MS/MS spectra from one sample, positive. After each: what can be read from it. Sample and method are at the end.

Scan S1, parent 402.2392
Tall [above 30% of base peak]: 133.0618 [C4H9N2O3+] 86.0968 [C5H12N+] 232.1334 [C14H18NO2+] 171.1141 [C8H15N2O2+] 270.1822 [C13H24N3O3+] 402.2373 [C17H32N5O6+ precursor] 188.0704 [C11H10NO2+] 201.1256 289.1537 [C16H21N2O3+] 129.1041. Medium [10-30%]: 155.0847 [C12H11+] 400.2438 146.0611 [C9H8NO+] 233.1337 118.0645 [C8H8N+] 205.1000 242.1892 385.2175.
Call: Ion C17H32N5O6+, likely [M+H]+ of C17H31N5O6; structure open. Class: Polypeptides. Confidence 0.96. tR 0.9 min.
Chance of each structure for C17H31N5O6 [M+H]+: CCC(C)C(N)C(=O)NCC(=O)NC(C(=O)NC(CC(N)=O)C(=O)O)C(C)C (in silico) (0.07) | CC(C)CC(N)C(=O)NCC(=O)NC(C(=O)NC(CC(N)=O)C(=O)O)C(C)C (in silico) (0.05) | other (0.88)

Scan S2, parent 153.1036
Tall [above 30% of base peak]: 153.1035 [C8H13N2O+ precursor]. Medium [10-30%]: 135.0920 [C8H11N2+ (H2O lost)] 123.0920 [C7H11N2+ (CH2O lost)]. Short [below 10%]: 122.0835 124.0989 107.0604 [C6H7N2+ (C2H6O lost)] 110.0854.
Call: Ion C8H13N2O+, likely [M+H]+ of C8H12N2O; structure open. Confidence 0.97. tR 1.1 min.
Chance of each structure for C8H12N2O [M+H]+: 2-(3,6-dimethylpyrazin-2-yl)ethanol, Cc1cnc(C)c(CCO)n1 (0.30) | 2-(5,6-dimethylpyrazin-2-yl)ethanol, Cc1ncc(CCO)nc1C (0.07) | Cc1cnc(CCO)c(C)n1 (in silico) (0.06) | other (0.57)

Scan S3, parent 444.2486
Tall [above 30% of base peak]: 244.1311. Medium [10-30%]: 245.1353 173.1310 [C13H17+]. Short [below 10%]: 147.0777 [C5H11N2O3+] 130.0500 [C5H8NO3+] 86.0971 [C5H12N+] 263.1080.
Call: Ion C19H34N5O7+, likely [M+H]+ of C19H33N5O7; structure open. Confidence 0.97. tR 1.3 min.
Chance of each structure for C19H33N5O7 [M+H]+: CCC(C)C(NC(=O)C(N)CO)C(=O)N1CCCC1C(=O)NC(CCC(N)=O)C(=O)O (in silico) (0.13) | CC(C)CC(NC(=O)C(N)CO)C(=O)N1CCCC1C(=O)NC(CCC(N)=O)C(=O)O (in silico) (0.06) | other (0.81)

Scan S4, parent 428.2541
Tall [above 30% of base peak]: 244.1315 188.0726. Medium [10-30%]: 147.0780 205.0993 [C16H13+] 146.0621 245.1350. Short [below 10%]: 130.0521 157.1342 [C8H17N2O+] 86.0961 [C5H12N+] 185.1301 [C14H17+].
Call: Ion C19H34N5O6+, likely [M+H]+ of C19H33N5O6; structure open. Class: Polypeptides. Confidence 0.97. tR 0.9 min.
Chance of each structure for C19H33N5O6 [M+H]+: CC(C)CC(NC(=O)C(C)N)C(=O)N1CCCC1C(=O)NC(CCC(N)=O)C(=O)O (in silico) (0.13) | CCC(C)C(NC(=O)C(C)N)C(=O)N1CCCC1C(=O)NC(CCC(N)=O)C(=O)O (in silico) (0.08) | other (0.79)

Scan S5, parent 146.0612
Tall [above 30% of base peak]: 146.0609 [C9H8NO+ precursor] 118.0658 [C8H8N+ (CO lost)]. Medium [10-30%]: 91.0548 [C7H7+ (C2HNO lost)] 117.0585. Short [below 10%]: 119.0699.
Call: The ion is C9H8NO+. Confidence 1.00. tR 0.8 min.

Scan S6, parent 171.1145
Tall [above 30% of base peak]: 171.1142 [C8H15N2O2+ precursor]. Medium [10-30%]: 126.0911 [C7H12NO+ (CH3NO lost)] 114.0919 [C6H12NO+ (C2H3NO lost)] 86.0966 [C5H12N+ (C3H3NO2 lost)]. Short [below 10%]: 87.0542 [C3H7N2O+ (C5H8O lost)] 142.1042 115.0500 [C4H7N2O2+ (C4H8 lost)] 143.1156 114.1102 97.0670 100.0559 127.0981 98.0951 [C6H12N+ (C2H3NO2 lost)] 75.0557 [C2H7N2O+ (C6H8O lost)] 148.9623 152.0671 128.1081 [C7H14NO+ (HNCO lost)] 141.1019 [C7H13N2O+ (CH2O lost)].
Call: The ion is C8H15N2O2+. Class: Carboxylic acids and derivatives. Possibly formed in the source. Confidence 1.00. tR 1.0 min.

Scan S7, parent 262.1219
Tall [above 30% of base peak]: 245.0945 [C10H17N2O3S+ (NH3 lost)] 91.0541 [C7H7+] 175.0880 86.0971 [C5H12N+]. Medium [10-30%]: 203.0836 [C8H15N2O2S+ (C2H5NO lost)] 157.1343 [C8H17N2O+] 188.0731 [C8H14NO2S+ (C2H6N2O lost)] 246.0990 244.1674 130.0661 [C9H8N+] 120.0812 [C8H10N+] 84.0802 [C5H10N+] 156.0785 110.0699 [C5H8N3+]. Short [below 10%]: 197.1293 [C10H17N2O2+ (H3NOS lost)] 146.0613 [C9H8NO+] 132.0811 [C9H10N+] 147.1126 [C6H15N2O2+].
Call: Best formula C10H19N3O3S as [M+H]+; not identified further. tR 1.2 min.

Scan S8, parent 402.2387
Tall [above 30% of base peak]: 133.0615 [C4H9N2O3+] 171.1147 [C13H15+] 86.0970 [C5H12N+] 232.1319 [C14H18NO2+] 270.1844 402.2377 [C17H32N5O6+ precursor] 201.1258 [C14H17O+]. Medium [10-30%]: 289.1528 129.1026 [C6H13N2O+] 188.0731 385.2113 157.0987 400.2414 215.1062 [C14H15O2+] 205.0998. Short [below 10%]: 155.0829 242.1884 233.1341.
Call: Ion C17H32N5O6+, likely [M+H]+ of C17H31N5O6; structure open. Class: Polypeptides. Confidence 0.98. tR 0.9 min.

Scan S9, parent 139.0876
Tall [above 30% of base peak]: 139.0875 [C7H11N2O+ precursor] 121.0768 [C7H9N2+ (H2O lost)]. Medium [10-30%]: 109.0765 [C6H9N2+ (CH2O lost)]. Short [below 10%]: 94.0652 [C6H8N+ (CH3NO lost)] 122.0792 108.0695 110.0798.
Call: Ion C7H11N2O+, likely [M+H]+ of C7H10N2O; structure open. Confidence 0.92. tR 0.7 min.
Chance of each structure for C7H10N2O [M+H]+: 2-(3-methylpyrazin-2-yl)ethanol, Cc1nccnc1CCO (0.23) | 2-(6-methylpyrazin-2-yl)ethanol, Cc1cncc(CCO)n1 (0.21) | 2-(5-methylpyrazin-2-yl)ethanol, Cc1cnc(CCO)cn1 (0.05) | 3-(2-methyl-1H-imidazol-5-yl)prop-2-en-1-ol, Cc1ncc(C=CCO)[nH]1 (0.03) | other (0.48)

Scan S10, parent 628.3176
Tall [above 30% of base peak]: 628.3176 [C27H46N7O8S+ precursor]. Medium [10-30%]: 244.1665 104.0535 [C4H10NS+] 147.1139 [C6H15N2O2+]. Short [below 10%]: 314.1198 129.1024 [C6H13N2O+] 226.1542 [C11H20N3O2+] 84.0810 [C5H10N+] 245.1715 130.0852 [C6H12NO2+] 183.0789 238.1233 155.0829 315.2013 385.1613 141.1033 [C7H13N2O+] 106.0492 [C3H8NO3+].
Call: Ion C27H46N7O8S+, likely [M+H]+ of C27H45N7O8S; structure open. Class: Polypeptides. Confidence 0.96. tR 1.4 min.
Chance of each structure for C27H45N7O8S [M+H]+: CSCCC(NC(=O)C(C)NC(=O)C1CCC(=O)N1)C(=O)NC(C)C(=O)N1CCCC1C(=O)NC(CCCCN)C(=O)O (in silico) (0.20) | other (0.80)

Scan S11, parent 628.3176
Tall [above 30% of base peak]: 628.3168 [C27H46N7O8S+ precursor]. Medium [10-30%]: 244.1677 [C16H22NO+] 104.0533 [C4H10NS+] 147.1146. Short [below 10%]: 314.1199 129.1007 84.0807 [C5H10N+] 130.0884 226.1586 [C16H20N+] 315.1213 276.1381 315.2038 155.0845 [C12H11+] 259.1085 286.1230 361.1911 175.0882 385.1711.
Call: Ion C27H46N7O8S+, likely [M+H]+ of C27H45N7O8S; structure open. Class: Polypeptides. Confidence 0.92. tR 1.2 min.
Chance of each structure for C27H45N7O8S [M+H]+: CSCCC(NC(=O)C(C)NC(=O)C1CCC(=O)N1)C(=O)NC(C)C(=O)N1CCCC1C(=O)NC(CCCCN)C(=O)O (in silico) (0.20) | other (0.80)

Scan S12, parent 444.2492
Tall [above 30% of base peak]: 244.1315 [C15H18NO2+]. Medium [10-30%]: 245.1334 147.0776 [C5H11N2O3+] 173.1295 [C8H17N2O2+]. Short [below 10%]: 86.0975 [C5H12N+] 130.0513 263.1081.
Call: Ion C19H34N5O7+, likely [M+H]+ of C19H33N5O7; structure open. Confidence 0.98. tR 1.3 min.
Chance of each structure for C19H33N5O7 [M+H]+: CCC(C)C(NC(=O)C(N)CO)C(=O)N1CCCC1C(=O)NC(CCC(N)=O)C(=O)O (in silico) (0.13) | CC(C)CC(NC(=O)C(N)CO)C(=O)N1CCCC1C(=O)NC(CCC(N)=O)C(=O)O (in silico) (0.06) | other (0.81)

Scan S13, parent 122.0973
Tall [above 30% of base peak]: 105.0693 [C8H9+ (NH3 lost)]. Medium [10-30%]: 122.0943. Short [below 10%]: 103.0499.
Call: The ion is C8H12N+. Confidence 1.00. tR 1.2 min.

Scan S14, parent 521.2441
Tall [above 30% of base peak]: 261.1259 [C19H17O+]. Medium [10-30%]: 136.0768 [C8H10NO+] 262.1291. Short [below 10%]: 107.0497 [C7H7O+] 155.0826 [C7H11N2O2+] 233.1304 [C18H17+] 154.0743.
Call: The ion is C28H33N4O6+. Class: Carboxylic acids and derivatives. Confidence 1.00. tR 1.4 min.

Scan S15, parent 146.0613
Tall [above 30% of base peak]: 146.0609 [C9H8NO+ precursor] 118.0659 [C8H8N+ (CO lost)]. Medium [10-30%]: 91.0544 [C7H7+ (C2HNO lost)]. Short [below 10%]: 117.0581 119.0700.
Call: The ion is C9H8NO+. Confidence 1.00. tR 0.8 min.

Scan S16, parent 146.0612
Tall [above 30% of base peak]: 146.0612 [C9H8NO+ precursor] 118.0653 [C8H8N+ (CO lost)]. Medium [10-30%]: 91.0544 [C7H7+ (C2HNO lost)]. Short [below 10%]: 117.0580.
Call: The ion is C9H8NO+. Confidence 1.00. tR 0.8 min.

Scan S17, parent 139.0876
Tall [above 30% of base peak]: 139.0874 [C7H11N2O+ precursor] 121.0771 [C7H9N2+ (H2O lost)]. Medium [10-30%]: 109.0764 [C6H9N2+ (CH2O lost)]. Short [below 10%]: 108.0673 111.0558 [C5H7N2O+ (C2H4 lost)] 96.0680.
Call: Ion C7H11N2O+, likely [M+H]+ of C7H10N2O; structure open. Confidence 0.93. tR 0.7 min.
Chance of each structure for C7H10N2O [M+H]+: 2-(3-methylpyrazin-2-yl)ethanol, Cc1nccnc1CCO (0.24) | 2-(6-methylpyrazin-2-yl)ethanol, Cc1cncc(CCO)n1 (0.21) | 2-(5-methylpyrazin-2-yl)ethanol, Cc1cnc(CCO)cn1 (0.05) | 3-(2-methyl-1H-imidazol-5-yl)prop-2-en-1-ol, Cc1ncc(C=CCO)[nH]1 (0.03) | other (0.47)

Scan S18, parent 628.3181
Tall [above 30% of base peak]: 628.3170 [C27H46N7O8S+ precursor]. Medium [10-30%]: 244.1674 104.0530 [C4H10NS+]. Short [below 10%]: 147.1142 314.1198 226.1546 [C11H20N3O2+] 129.1026 [C6H13N2O+] 84.0809 [C5H10N+] 130.0885 245.1707 315.2073 155.0842 [C12H11+] 385.1563 626.3641 238.1231 368.1883 105.0572 136.0788 [C5H14NOS+].
Call: Ion C27H46N7O8S+, likely [M+H]+ of C27H45N7O8S; structure open. Class: Polypeptides. Confidence 0.96. tR 1.4 min.
Chance of each structure for C27H45N7O8S [M+H]+: CSCCC(NC(=O)C(C)NC(=O)C1CCC(=O)N1)C(=O)NC(C)C(=O)N1CCCC1C(=O)NC(CCCCN)C(=O)O (in silico) (0.20) | other (0.80)

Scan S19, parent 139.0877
Tall [above 30% of base peak]: 139.0876 [C7H11N2O+ precursor] 121.0767 [C7H9N2+ (H2O lost)]. Medium [10-30%]: 109.0765 [C6H9N2+ (CH2O lost)]. Short [below 10%]: 108.0694 96.0685 122.0791.
Call: Ion C7H11N2O+, likely [M+H]+ of C7H10N2O; structure open. Confidence 0.93. tR 0.7 min.
Chance of each structure for C7H10N2O [M+H]+: 2-(3-methylpyrazin-2-yl)ethanol, Cc1nccnc1CCO (0.24) | 2-(6-methylpyrazin-2-yl)ethanol, Cc1cncc(CCO)n1 (0.21) | 2-(5-methylpyrazin-2-yl)ethanol, Cc1cnc(CCO)cn1 (0.05) | 3-(2-methyl-1H-imidazol-5-yl)prop-2-en-1-ol, Cc1ncc(C=CCO)[nH]1 (0.03) | other (0.47)

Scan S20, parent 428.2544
Tall [above 30% of base peak]: 244.1313. Medium [10-30%]: 188.0724 147.0779 146.0620. Short [below 10%]: 245.1356 205.0994 [C16H13+] 130.0509 [C5H8NO3+] 86.0972 [C5H12N+] 157.1353.
Call: Ion C19H34N5O6+, likely [M+H]+ of C19H33N5O6; structure open. Class: Polypeptides. Confidence 0.97. tR 0.9 min.
Chance of each structure for C19H33N5O6 [M+H]+: CC(C)CC(NC(=O)C(C)N)C(=O)N1CCCC1C(=O)NC(CCC(N)=O)C(=O)O (in silico) (0.13) | CCC(C)C(NC(=O)C(C)N)C(=O)N1CCCC1C(=O)NC(CCC(N)=O)C(=O)O (in silico) (0.08) | other (0.79)

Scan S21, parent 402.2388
Tall [above 30% of base peak]: 133.0625 232.1321 [C14H18NO2+] 171.1149 [C13H15+] 86.0963 [C5H12N+] 270.1844 289.1527. Medium [10-30%]: 402.2396 201.1256 242.1897 129.1029 [C6H13N2O+] 225.1620 385.2133 157.0973 [C7H13N2O2+]. Short [below 10%]: 400.2394 155.0837 [C12H11+] 188.0738 202.1289 143.1195.
Call: Ion C17H32N5O6+, likely [M+H]+ of C17H31N5O6; structure open. Class: Polypeptides. Confidence 0.99. tR 1.0 min.
Chance of each structure for C17H31N5O6 [M+H]+: CCC(C)C(N)C(=O)NCC(=O)NC(C(=O)NC(CC(N)=O)C(=O)O)C(C)C (in silico) (0.07) | CC(C)CC(N)C(=O)NCC(=O)NC(C(=O)NC(CC(N)=O)C(=O)O)C(C)C (in silico) (0.05) | other (0.88)

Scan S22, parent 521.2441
Tall [above 30% of base peak]: 261.1258 [C19H17O+]. Medium [10-30%]: 136.0762 [C8H10NO+] 262.1295. Short [below 10%]: 155.0817 [C7H11N2O2+] 107.0496 [C7H7O+].
Call: The ion is C28H33N4O6+. Class: Carboxylic acids and derivatives. Confidence 1.00. tR 1.4 min.

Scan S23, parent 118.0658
Tall [above 30% of base peak]: 118.0660 [C8H8N+ precursor]. Medium [10-30%]: 91.0527 [C7H7+ (HCN lost)]. Short [below 10%]: 91.0344 115.0568.
Call: The ion is C8H8N+. Confidence 0.95. tR 0.9 min.

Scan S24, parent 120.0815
Tall [above 30% of base peak]: 120.0816 [C8H10N+ precursor]. Medium [10-30%]: 103.0539 [C8H7+ (NH3 lost)] 105.0723 93.0713 [C7H9+ (HCN lost)]. Short [below 10%]: 94.0780 105.0560 83.0242 91.0560 78.9907.
Call: The ion is C8H10N+. Possibly formed in the source. Confidence 1.00. tR 1.2 min.

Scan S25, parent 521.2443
Tall [above 30% of base peak]: 261.1259 [C19H17O+]. Medium [10-30%]: 262.1284 136.0766 [C8H10NO+]. Short [below 10%]: 107.0505 [C7H7O+] 155.0815 [C7H11N2O2+].
Call: The ion is C28H33N4O6+. Class: Carboxylic acids and derivatives. Confidence 1.00. tR 1.3 min.

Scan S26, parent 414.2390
Tall [above 30% of base peak]: 244.1319 [C15H18NO2+]. Medium [10-30%]: 147.0775 [C5H11N2O3+] 245.1356. Short [below 10%]: 86.0966 [C5H12N+] 143.1189 [C7H15N2O+] 130.0517.
Call: Ion C18H32N5O6+, likely [M+H]+ of C18H31N5O6; structure open. Class: Polypeptides. Confidence 0.97. tR 0.9 min.
Chance of each structure for C18H31N5O6 [M+H]+: CCC(C)C(NC(=O)CN)C(=O)N1CCCC1C(=O)NC(CCC(N)=O)C(=O)O (in silico) (0.11) | CC(C)CC(NC(=O)CN)C(=O)N1CCCC1C(=O)NC(CCC(N)=O)C(=O)O (in silico) (0.05) | other (0.84)

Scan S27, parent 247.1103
Tall [above 30% of base peak]: 156.0813 [C11H10N+ (C2H5NO3 lost)] 230.0828 [C13H12NO3+ (NH3 lost)]. Medium [10-30%]: 174.0931 247.1116 129.0707 [C10H9+] 184.0792 130.0655 [C9H8N+] 170.0617 157.0871 188.0709 [C11H10NO2+ (C2H5NO lost)] 144.0820 [C10H10N+]. Short [below 10%]: 132.0831 120.0810 [C8H10N+] 154.0665 146.0625 155.0729 168.0820 [C12H10N+ (CH5NO3 lost)] 86.0995.
Call: Ion C13H15N2O3+, likely [M+H]+ of C13H14N2O3; structure open. Confidence 0.93. tR 1.3 min.
Chance of each structure for C13H14N2O3 [M+H]+: O=C(O)C1Cc2c([nH]c3ccccc23)C(CO)N1 (0.43) | 2-amino-5-(1H-indol-3-yl)-4-oxopentanoic acid, NC(CC(=O)Cc1c[nH]c2ccccc12)C(=O)O (0.04) | other (0.53)

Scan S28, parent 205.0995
Tall [above 30% of base peak]: 120.0821 [C8H10N+ (C3H3NO2 lost)]. Medium [10-30%]: 132.0818 [C9H10N+ (C2H3NO2 lost)] 177.1051 188.0739 131.0485 [C9H7O+ (C2H6N2O lost)] 118.0635 [C8H8N+ (C3H5NO2 lost)] 146.0609 [C9H8NO+ (C2H5NO lost)]. Short [below 10%]: 103.0555 [C8H7+] 144.0800 [C10H10N+ (CH3NO2 lost)] 160.0751 [C10H10NO+ (CH3NO lost)] 91.0545 [C7H7+] 170.0592 [C11H8NO+ (H2O + NH3 lost)] 142.0690 114.0392 120.0444 [C7H6NO+ (C4H7NO lost)].
Call: The ion is C11H13N2O2+. Possibly formed in the source. Confidence 1.00. tR 1.3 min.

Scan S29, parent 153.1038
Tall [above 30% of base peak]: 153.1034 [C8H13N2O+ precursor]. Medium [10-30%]: 135.0922 [C8H11N2+ (H2O lost)] 123.0915 [C7H11N2+ (CH2O lost)]. Short [below 10%]: 110.0845 122.0852 136.0967 107.0626 121.0706 131.0399 96.0632 126.0983 122.0534.
Call: Ion C8H13N2O+, likely [M+H]+ of C8H12N2O; structure open. Confidence 0.95. tR 1.0 min.
Chance of each structure for C8H12N2O [M+H]+: 2-(3,6-dimethylpyrazin-2-yl)ethanol, Cc1cnc(C)c(CCO)n1 (0.30) | 2-(5,6-dimethylpyrazin-2-yl)ethanol, Cc1ncc(CCO)nc1C (0.07) | Cc1cnc(CCO)c(C)n1 (in silico) (0.06) | other (0.57)

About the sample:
Species named by the depositors: Escherichia coli
Instrument: maXis 4G
Preparation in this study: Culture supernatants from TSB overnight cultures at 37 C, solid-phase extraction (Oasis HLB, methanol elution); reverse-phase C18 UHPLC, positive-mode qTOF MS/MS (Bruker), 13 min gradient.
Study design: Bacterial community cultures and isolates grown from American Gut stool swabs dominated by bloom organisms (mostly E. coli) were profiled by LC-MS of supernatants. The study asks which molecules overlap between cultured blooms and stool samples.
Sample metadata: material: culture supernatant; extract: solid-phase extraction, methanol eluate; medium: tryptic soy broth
Title: AMG Bloom Attack
